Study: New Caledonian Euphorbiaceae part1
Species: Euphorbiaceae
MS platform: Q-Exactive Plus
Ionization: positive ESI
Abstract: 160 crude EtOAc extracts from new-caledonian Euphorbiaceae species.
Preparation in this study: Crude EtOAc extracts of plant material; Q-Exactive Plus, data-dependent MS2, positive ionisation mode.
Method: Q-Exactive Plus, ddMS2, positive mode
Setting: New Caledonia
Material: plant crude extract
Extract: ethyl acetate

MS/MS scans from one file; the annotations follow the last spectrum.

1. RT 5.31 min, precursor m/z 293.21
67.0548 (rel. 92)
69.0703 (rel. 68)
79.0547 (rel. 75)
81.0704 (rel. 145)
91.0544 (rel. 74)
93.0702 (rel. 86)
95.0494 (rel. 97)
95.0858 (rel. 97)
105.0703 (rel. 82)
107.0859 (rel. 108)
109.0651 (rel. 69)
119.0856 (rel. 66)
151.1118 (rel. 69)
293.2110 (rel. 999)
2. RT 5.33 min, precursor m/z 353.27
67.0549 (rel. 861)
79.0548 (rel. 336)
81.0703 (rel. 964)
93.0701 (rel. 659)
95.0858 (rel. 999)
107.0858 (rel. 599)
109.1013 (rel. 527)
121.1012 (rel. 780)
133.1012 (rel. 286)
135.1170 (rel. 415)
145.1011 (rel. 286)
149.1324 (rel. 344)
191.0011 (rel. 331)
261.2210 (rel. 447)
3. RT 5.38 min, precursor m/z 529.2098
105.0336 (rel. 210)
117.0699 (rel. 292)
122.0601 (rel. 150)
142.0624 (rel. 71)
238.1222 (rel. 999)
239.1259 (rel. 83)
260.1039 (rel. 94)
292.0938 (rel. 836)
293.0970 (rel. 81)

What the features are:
1 (293.2100): Lipid FA 18:3;O2 (C18H30O4, [M+H-H2O]+), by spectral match. Class: fatty acid.
Peak assignments: 293.2110 C18H29O3+ (precursor); 151.1118 C10H15O+; 119.0856 C9H11+; 109.0651 C7H9O+; 107.0859 C8H11+; 105.0703 C8H9+; 95.0858 C7H11+; 95.0494 C6H7O+; 93.0702 C7H9+; 91.0544 C7H7+; 81.0704 C6H9+; 79.0547 C6H7+; 69.0703 C5H9+; 67.0548 C5H7+
2 (353.2700): MG 18:3, C21H36O4, [M+H]+ (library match). Class: monoacylglycerol.
Peak assignments: 261.2210 C18H29O+; 149.1324 C11H17+; 145.1011 C11H13+; 133.1012 C10H13+; 109.1013 C8H13+; 107.0858 C8H11+; 95.0858 C7H11+; 93.0701 C7H9+; 81.0703 C6H9+; 79.0548 C6H7+; 67.0549 C5H7+
3 (529.2098): C32H30N2O4, [M+Na]+: Asperphenamate or an isomer (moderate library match). O=C(NC(COC(=O)C(Cc1ccccc1)NC(=O)c1ccccc1)Cc1ccccc1)c1ccccc1. Belongs to Carboxylic acids and derivatives.
Peak assignments: 292.0938 C16H15NNaO3+; 238.1222 C16H16NO+; 122.0601 C7H8NO+; 117.0699 C9H9+; 105.0336 C7H5O+
